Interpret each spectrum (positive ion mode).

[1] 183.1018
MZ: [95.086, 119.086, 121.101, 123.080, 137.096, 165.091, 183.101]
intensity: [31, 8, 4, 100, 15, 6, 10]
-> Composition C10H15O3+; not identified further. (p = 1.00). RT 2.9 min.
Assigned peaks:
- 183.101: C10H15O3+ precursor
- 165.091: C10H13O2+ (loss of H2O)
- 137.096: C9H13O+ (loss of CH2O2)
- 123.080: C8H11O+ (loss of C2H4O2)
- 119.086: C9H11+ (loss of CH2O2 + H2O)
- 95.086: C7H11+ (loss of C3H4O3)

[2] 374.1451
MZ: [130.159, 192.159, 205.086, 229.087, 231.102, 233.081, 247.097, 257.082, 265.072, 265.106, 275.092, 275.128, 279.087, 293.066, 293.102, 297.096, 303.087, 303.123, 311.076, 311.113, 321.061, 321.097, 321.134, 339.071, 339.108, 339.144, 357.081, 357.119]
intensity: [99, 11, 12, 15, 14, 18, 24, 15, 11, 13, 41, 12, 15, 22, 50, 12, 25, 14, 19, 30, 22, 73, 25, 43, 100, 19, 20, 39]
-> Composition C16H24NO9+; not identified further. (p = 1.00). RT 3.0 min.
Assigned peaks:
- 357.119: C16H21O9+ (loss of NH3)
- 339.108: C16H19O8+ (loss of H2O + NH3)
- 321.097: C16H17O7+ (loss of 2 H2O + NH3)
- 311.113: C15H19O7+ (loss of CH5NO2)
- 311.076: C14H15O8+ (loss of C2H9NO)
- 303.087: C16H15O6+ (loss of H9NO3)
- 297.096: C14H17O7+ (loss of C2H7NO2)
- 293.102: C15H17O6+ (loss of CH7NO3)
- 293.066: C14H13O7+ (loss of C2H11NO2)
- 279.087: C14H15O6+ (loss of C2H9NO3)
- 275.092: C15H15O5+ (loss of CH9NO4)
- 265.106: C14H17O5+
- 265.072: C13H13O6+
- 257.082: C15H13O4+
- 247.097: C14H15O4+
- 233.081: C13H13O4+
- 231.102: C14H15O3+
- 229.087: C14H13O3+
- 205.086: C12H13O3+

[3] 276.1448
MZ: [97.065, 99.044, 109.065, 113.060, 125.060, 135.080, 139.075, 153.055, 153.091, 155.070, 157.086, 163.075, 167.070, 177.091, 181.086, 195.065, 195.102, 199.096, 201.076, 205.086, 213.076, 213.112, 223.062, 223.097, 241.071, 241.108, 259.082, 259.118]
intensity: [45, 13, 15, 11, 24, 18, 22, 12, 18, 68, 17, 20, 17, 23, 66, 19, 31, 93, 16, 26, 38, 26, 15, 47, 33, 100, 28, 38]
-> Composition C12H22NO6+; not identified further. (p = 1.00). RT 3.0 min.
Assigned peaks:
- 259.118: C12H19O6+ (loss of NH3)
- 241.108: C12H17O5+ (loss of H2O + NH3)
- 223.097: C12H15O4+ (loss of 2 H2O + NH3)
- 213.112: C11H17O4+ (loss of CH5NO2)
- 213.076: C10H13O5+ (loss of C2H9NO)
- 205.086: C12H13O3+ (loss of H9NO3)
- 201.076: C9H13O5+ (loss of C3H9NO)
- 199.096: C10H15O4+ (loss of C2H7NO2)
- 195.102: C11H15O3+ (loss of CH7NO3)
- 195.065: C10H11O4+ (loss of C2H11NO2)
- 181.086: C10H13O3+ (loss of C2H9NO3)
- 177.091: C11H13O2+ (loss of CH9NO4)
- 167.070: C9H11O3+
- 163.075: C10H11O2+
- 157.086: C8H13O3+
- 155.070: C8H11O3+
- 153.091: C9H13O2+
- 139.075: C8H11O2+
- 135.080: C9H11O+
- 125.060: C7H9O2+
- 113.060: C6H9O2+
- 109.065: C7H9O+
- 99.044: C5H7O2+
- 97.065: C6H9O+

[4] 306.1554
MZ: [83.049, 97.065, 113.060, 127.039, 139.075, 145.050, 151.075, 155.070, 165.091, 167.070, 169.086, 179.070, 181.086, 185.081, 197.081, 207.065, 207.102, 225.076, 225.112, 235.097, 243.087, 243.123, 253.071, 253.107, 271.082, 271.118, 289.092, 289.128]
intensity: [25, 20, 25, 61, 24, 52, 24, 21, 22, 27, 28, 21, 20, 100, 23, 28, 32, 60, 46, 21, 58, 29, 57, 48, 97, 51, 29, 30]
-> C13H24NO7+; most likely C13H20O7 as [M+NH4]+. No structure assigned. (p = 0.90). RT 3.0 min.
Assigned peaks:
- 289.128: C13H21O7+ (loss of NH3)
- 271.118: C13H19O6+ (loss of H2O + NH3)
- 253.107: C13H17O5+ (loss of 2 H2O + NH3)
- 243.123: C12H19O5+ (loss of CH5NO2)
- 243.087: C11H15O6+ (loss of C2H9NO)
- 235.097: C13H15O4+ (loss of H9NO3)
- 225.112: C12H17O4+ (loss of CH7NO3)
- 225.076: C11H13O5+ (loss of C2H11NO2)
- 207.102: C12H15O3+ (loss of CH9NO4)
- 207.065: C11H11O4+ (loss of C2H13NO3)
- 197.081: C10H13O4+
- 185.081: C9H13O4+
- 181.086: C10H13O3+
- 179.070: C10H11O3+
- 169.086: C9H13O3+
- 167.070: C9H11O3+
- 165.091: C10H13O2+
- 155.070: C8H11O3+
- 151.075: C9H11O2+
- 145.050: C6H9O4+
- 139.075: C8H11O2+
- 127.039: C6H7O3+
- 113.060: C6H9O2+
- 97.065: C6H9O+
- 83.049: C5H7O+

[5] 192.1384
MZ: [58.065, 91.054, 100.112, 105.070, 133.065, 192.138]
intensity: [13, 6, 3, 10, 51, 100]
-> Composition C12H18NO+; not identified further. (p = 0.91). RT 3.0 min.
Assigned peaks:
- 192.138: C12H18NO+ precursor
- 133.065: C9H9O+ (loss of C3H9N)
- 105.070: C8H9+ (loss of C4H9NO)
- 100.112: C6H14N+ (loss of C6H4O)
- 91.054: C7H7+
- 58.065: C3H8N+
Candidates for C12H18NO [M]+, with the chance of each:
- (4-acetylphenyl)methyl-trimethylazanium, CC(=O)c1ccc(C[N+](C)(C)C)cc1 30%
- other 70%

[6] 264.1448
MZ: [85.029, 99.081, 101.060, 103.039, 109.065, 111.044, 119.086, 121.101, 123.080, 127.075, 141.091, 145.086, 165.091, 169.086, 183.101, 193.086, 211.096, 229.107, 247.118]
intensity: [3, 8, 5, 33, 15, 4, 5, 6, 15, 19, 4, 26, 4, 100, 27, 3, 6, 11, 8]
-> Composition C11H22NO6+; not identified further. (p = 0.99). RT 3.0 min.
Assigned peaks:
- 247.118: C11H19O6+ (loss of NH3)
- 229.107: C11H17O5+ (loss of H2O + NH3)
- 211.096: C11H15O4+ (loss of 2 H2O + NH3)
- 183.101: C10H15O3+ (loss of CH7NO3)
- 169.086: C9H13O3+ (loss of C2H9NO3)
- 145.086: C7H13O3+
- 141.091: C8H13O2+
- 127.075: C7H11O2+
- 123.080: C8H11O+
- 121.101: C9H13+
- 119.086: C9H11+
- 109.065: C7H9O+
- 103.039: C4H7O3+
- 101.060: C5H9O2+
- 99.081: C6H11O+

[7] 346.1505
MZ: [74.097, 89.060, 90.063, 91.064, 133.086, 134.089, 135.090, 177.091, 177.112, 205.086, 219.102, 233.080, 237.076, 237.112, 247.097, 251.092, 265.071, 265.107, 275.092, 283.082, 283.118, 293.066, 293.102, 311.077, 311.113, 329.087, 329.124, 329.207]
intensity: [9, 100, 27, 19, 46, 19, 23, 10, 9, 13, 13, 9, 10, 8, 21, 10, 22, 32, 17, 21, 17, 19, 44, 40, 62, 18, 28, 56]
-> Composition C15H24NO8+; not identified further. (p = 1.00). RT 3.0 min.
Assigned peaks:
- 329.124: C15H21O8+ (loss of NH3)
- 311.113: C15H19O7+ (loss of H2O + NH3)
- 293.102: C15H17O6+ (loss of 2 H2O + NH3)
- 283.118: C14H19O6+ (loss of CH5NO2)
- 283.082: C13H15O7+ (loss of C2H9NO)
- 275.092: C15H15O5+ (loss of H9NO3)
- 265.107: C14H17O5+ (loss of CH7NO3)
- 265.071: C13H13O6+ (loss of C2H11NO2)
- 251.092: C13H15O5+ (loss of C2H9NO3)
- 247.097: C14H15O4+ (loss of CH9NO4)
- 237.112: C13H17O4+
- 237.076: C12H13O5+
- 233.080: C13H13O4+
- 219.102: C13H15O3+
- 205.086: C12H13O3+
- 177.112: C8H17O4+
- 177.091: C11H13O2+
- 133.086: C6H13O3+
- 89.060: C4H9O2+

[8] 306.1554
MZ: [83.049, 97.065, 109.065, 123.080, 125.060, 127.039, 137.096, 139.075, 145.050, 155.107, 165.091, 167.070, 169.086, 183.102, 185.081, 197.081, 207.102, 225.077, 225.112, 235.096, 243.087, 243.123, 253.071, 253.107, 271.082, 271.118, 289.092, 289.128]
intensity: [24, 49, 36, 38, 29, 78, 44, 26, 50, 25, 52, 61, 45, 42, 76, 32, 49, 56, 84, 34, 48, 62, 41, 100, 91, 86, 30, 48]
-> C13H24NO7+; most likely C13H20O7 as [M+NH4]+. No structure assigned. (p = 0.90). RT 3.1 min.
Assigned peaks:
- 289.128: C13H21O7+ (loss of NH3)
- 271.118: C13H19O6+ (loss of H2O + NH3)
- 253.107: C13H17O5+ (loss of 2 H2O + NH3)
- 243.123: C12H19O5+ (loss of CH5NO2)
- 243.087: C11H15O6+ (loss of C2H9NO)
- 235.096: C13H15O4+ (loss of H9NO3)
- 225.112: C12H17O4+ (loss of CH7NO3)
- 225.077: C11H13O5+ (loss of C2H11NO2)
- 207.102: C12H15O3+ (loss of CH9NO4)
- 197.081: C10H13O4+
- 185.081: C9H13O4+
- 183.102: C10H15O3+
- 169.086: C9H13O3+
- 167.070: C9H11O3+
- 165.091: C10H13O2+
- 155.107: C9H15O2+
- 145.050: C6H9O4+
- 139.075: C8H11O2+
- 137.096: C9H13O+
- 127.039: C6H7O3+
- 125.060: C7H9O2+
- 123.080: C8H11O+
- 109.065: C7H9O+
- 97.065: C6H9O+
- 83.049: C5H7O+

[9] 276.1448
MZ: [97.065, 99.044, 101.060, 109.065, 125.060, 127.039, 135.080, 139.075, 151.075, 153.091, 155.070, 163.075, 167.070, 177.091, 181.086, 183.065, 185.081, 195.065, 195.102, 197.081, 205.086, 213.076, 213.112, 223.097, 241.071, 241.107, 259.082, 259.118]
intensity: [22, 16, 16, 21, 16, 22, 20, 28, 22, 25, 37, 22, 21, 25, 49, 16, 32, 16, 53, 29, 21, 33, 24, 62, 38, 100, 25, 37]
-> Composition C12H22NO6+; not identified further. (p = 1.00). RT 3.1 min.
Assigned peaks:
- 259.118: C12H19O6+ (loss of NH3)
- 241.107: C12H17O5+ (loss of H2O + NH3)
- 223.097: C12H15O4+ (loss of 2 H2O + NH3)
- 213.112: C11H17O4+ (loss of CH5NO2)
- 213.076: C10H13O5+ (loss of C2H9NO)
- 205.086: C12H13O3+ (loss of H9NO3)
- 197.081: C10H13O4+ (loss of C2H9NO2)
- 195.102: C11H15O3+ (loss of CH7NO3)
- 195.065: C10H11O4+ (loss of C2H11NO2)
- 185.081: C9H13O4+ (loss of C3H9NO2)
- 183.065: C9H11O4+ (loss of C3H11NO2)
- 181.086: C10H13O3+ (loss of C2H9NO3)
- 177.091: C11H13O2+ (loss of CH9NO4)
- 167.070: C9H11O3+
- 163.075: C10H11O2+
- 155.070: C8H11O3+
- 153.091: C9H13O2+
- 151.075: C9H11O2+
- 139.075: C8H11O2+
- 135.080: C9H11O+
- 127.039: C6H7O3+
- 125.060: C7H9O2+
- 109.065: C7H9O+
- 101.060: C5H9O2+
- 99.044: C5H7O2+
- 97.065: C6H9O+

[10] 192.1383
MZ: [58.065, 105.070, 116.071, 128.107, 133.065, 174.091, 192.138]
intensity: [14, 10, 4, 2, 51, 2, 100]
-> Composition C12H18NO+; not identified further. (p = 0.91). RT 3.1 min.
Assigned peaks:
- 192.138: C12H18NO+ precursor
- 133.065: C9H9O+ (loss of C3H9N)
- 105.070: C8H9+ (loss of C4H9NO)
- 58.065: C3H8N+
Candidates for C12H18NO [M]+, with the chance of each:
- (4-acetylphenyl)methyl-trimethylazanium, CC(=O)c1ccc(C[N+](C)(C)C)cc1 30%
- other 70%

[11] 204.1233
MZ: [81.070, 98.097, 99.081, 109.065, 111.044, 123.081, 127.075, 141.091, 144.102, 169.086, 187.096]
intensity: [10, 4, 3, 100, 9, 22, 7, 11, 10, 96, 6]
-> Composition C9H18NO4+; not identified further. Likely class: Lactones. (p = 1.00). RT 3.1 min.
Assigned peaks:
- 187.096: C9H15O4+ (loss of NH3)
- 169.086: C9H13O3+ (loss of H2O + NH3)
- 141.091: C8H13O2+ (loss of CH5NO2)
- 127.075: C7H11O2+ (loss of C2H7NO2)
- 123.081: C8H11O+ (loss of CH7NO3)
- 111.044: C6H7O2+ (loss of C3H11NO2)
- 109.065: C7H9O+ (loss of C2H9NO3)
- 81.070: C6H9+

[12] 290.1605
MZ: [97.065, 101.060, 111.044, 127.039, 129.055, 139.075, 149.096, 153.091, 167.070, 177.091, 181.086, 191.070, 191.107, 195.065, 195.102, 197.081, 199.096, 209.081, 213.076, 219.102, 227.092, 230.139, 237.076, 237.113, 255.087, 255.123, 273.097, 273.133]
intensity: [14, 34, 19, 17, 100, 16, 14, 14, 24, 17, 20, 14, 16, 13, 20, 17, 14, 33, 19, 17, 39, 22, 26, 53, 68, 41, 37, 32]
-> Composition C13H24NO6+; not identified further. (p = 0.97). RT 3.1 min.
Assigned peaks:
- 273.133: C13H21O6+ (loss of NH3)
- 255.123: C13H19O5+ (loss of H2O + NH3)
- 237.113: C13H17O4+ (loss of 2 H2O + NH3)
- 230.139: C11H20NO4+ (loss of C2H4O2)
- 227.092: C11H15O5+ (loss of C2H9NO)
- 219.102: C13H15O3+ (loss of H9NO3)
- 213.076: C10H13O5+ (loss of C3H11NO)
- 209.081: C11H13O4+ (loss of C2H11NO2)
- 199.096: C10H15O4+ (loss of C3H9NO2)
- 197.081: C10H13O4+ (loss of C3H11NO2)
- 195.102: C11H15O3+ (loss of C2H9NO3)
- 195.065: C10H11O4+ (loss of C3H13NO2)
- 191.107: C12H15O2+ (loss of CH9NO4)
- 191.070: C11H11O3+ (loss of C2H13NO3)
- 181.086: C10H13O3+
- 177.091: C11H13O2+
- 153.091: C9H13O2+
- 149.096: C10H13O+
- 139.075: C8H11O2+
- 129.055: C6H9O3+
- 127.039: C6H7O3+
- 111.044: C6H7O2+
- 101.060: C5H9O2+
- 97.065: C6H9O+

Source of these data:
Species named by the depositors: Cyanobacteria
MS platform: Q Exactive
Study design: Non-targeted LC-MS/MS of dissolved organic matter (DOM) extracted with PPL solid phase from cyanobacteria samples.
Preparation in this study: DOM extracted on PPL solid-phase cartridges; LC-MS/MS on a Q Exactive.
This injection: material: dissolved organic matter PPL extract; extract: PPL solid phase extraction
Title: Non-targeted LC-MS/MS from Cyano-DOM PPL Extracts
